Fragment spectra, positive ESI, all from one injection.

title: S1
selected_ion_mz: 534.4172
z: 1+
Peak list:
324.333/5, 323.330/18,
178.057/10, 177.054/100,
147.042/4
C32H56NO5+; most likely C32H52O5 as [M+NH4]+. No structure assigned. Likely class: Cinnamic acids and derivatives. Estimated probability 0.98. It comes off at 15.6 min.
Peak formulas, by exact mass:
  323.330 = C22H43O+
  177.054 = C10H9O3+

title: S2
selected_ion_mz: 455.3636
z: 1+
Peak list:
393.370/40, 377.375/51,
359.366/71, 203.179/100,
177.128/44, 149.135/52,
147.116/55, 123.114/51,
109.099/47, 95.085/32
Ion formula C29H47N2O2+; adduct and structure open. Another ion of the same compound would help confirm this. Estimated probability 0.92. It comes off at 15.7 min.
Peak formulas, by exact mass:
  359.366 = C26H47+ (loss of C3N2O2)
  203.179 = C15H23+
  177.128 = C12H17O+
  147.116 = C11H15+
  95.085 = C7H11+

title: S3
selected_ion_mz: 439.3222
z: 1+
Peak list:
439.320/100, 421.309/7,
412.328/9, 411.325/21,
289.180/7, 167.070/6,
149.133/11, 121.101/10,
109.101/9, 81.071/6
Ion formula C29H43O3+; adduct and structure open. Estimated probability 1.00. It comes off at 15.5 min.
Peak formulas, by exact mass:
  439.320 = C29H43O3+ precursor
  421.309 = C29H41O2+ (loss of H2O)
  411.325 = C28H43O2+ (loss of CO)
  289.180 = C18H25O3+ (loss of C11H18)
  167.070 = C9H11O3+
  121.101 = C9H13+
  109.101 = C8H13+
  81.071 = C6H9+

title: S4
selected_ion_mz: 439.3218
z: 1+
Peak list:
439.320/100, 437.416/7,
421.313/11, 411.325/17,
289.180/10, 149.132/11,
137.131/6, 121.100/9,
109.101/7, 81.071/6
Ion formula C29H43O3+; adduct and structure open. Estimated probability 1.00. It comes off at 15.5 min.
Ranked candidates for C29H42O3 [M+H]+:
  CC(C)=CCCC(C)=CCCC(C)=CCCC1(C)CCc2c(C=O)c(O)c(C)c(C)c2O1 0.17
  CC(C)=CCCC(C)=CCCC(C)=CCCC1(C)CCc2c(C)c(OC=O)cc(C)c2O1 0.03
  CC(C)=CCCC(C)=CCCC(C)=CCCC1(C)CCc2c(C)c(O)c(C=O)c(C)c2O1 0.03
  none of these 0.77
Peak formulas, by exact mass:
  439.320 = C29H43O3+ precursor
  411.325 = C28H43O2+ (loss of CO)
  289.180 = C18H25O3+ (loss of C11H18)
  137.131 = C10H17+
  121.100 = C9H13+
  109.101 = C8H13+

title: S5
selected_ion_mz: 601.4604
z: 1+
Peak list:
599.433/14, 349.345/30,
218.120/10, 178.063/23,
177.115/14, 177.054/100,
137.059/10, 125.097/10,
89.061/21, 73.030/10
Ion formula C36H61N2O5+; adduct and structure open. Another ion of the same compound would help confirm this. Estimated probability 0.92. It comes off at 15.7 min.
Peak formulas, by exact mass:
  349.345 = C24H45O+
  178.063 = C10H10O3+•
  177.115 = C11H15NO+•
  177.054 = C10H9O3+
  137.059 = C8H9O2+

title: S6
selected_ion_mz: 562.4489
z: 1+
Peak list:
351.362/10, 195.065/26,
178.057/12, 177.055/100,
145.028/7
C34H60NO5+; most likely C34H56O5 as [M+NH4]+. No structure assigned. Likely class: Cinnamic acids and derivatives. Estimated probability 0.98. It comes off at 15.5 min.
Peak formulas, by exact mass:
  351.362 = C24H47O+
  195.065 = C10H11O4+
  177.055 = C10H9O3+
  145.028 = C9H5O2+

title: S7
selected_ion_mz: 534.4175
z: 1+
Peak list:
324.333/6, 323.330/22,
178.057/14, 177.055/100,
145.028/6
C32H56NO5+; most likely C32H52O5 as [M+NH4]+. No structure assigned. Likely class: Cinnamic acids and derivatives. Estimated probability 0.98. It comes off at 15.5 min.
Peak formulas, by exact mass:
  323.330 = C22H43O+
  177.055 = C10H9O3+
  145.028 = C9H5O2+

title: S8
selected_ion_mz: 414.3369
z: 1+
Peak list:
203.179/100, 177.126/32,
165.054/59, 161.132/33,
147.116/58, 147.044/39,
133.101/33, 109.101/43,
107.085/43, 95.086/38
C27H44NO2+; most likely C27H40O2 as [M+NH4]+. No structure assigned. Likely class: Prenol lipids. Estimated probability 0.93. It comes off at 15.7 min.
Peak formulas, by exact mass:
  203.179 = C15H23+
  177.126 = C12H17O+
  161.132 = C12H17+
  147.116 = C11H15+
  147.044 = C9H7O2+
  133.101 = C10H13+
  109.101 = C8H13+
  107.085 = C8H11+
  95.086 = C7H11+

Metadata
Species: Euphorbia hirta
Acquired on: Maxis II q-TOF
Preparation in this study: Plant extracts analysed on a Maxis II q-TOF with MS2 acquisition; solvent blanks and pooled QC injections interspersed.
Material: stem
Data set: Various plant parts
Accession: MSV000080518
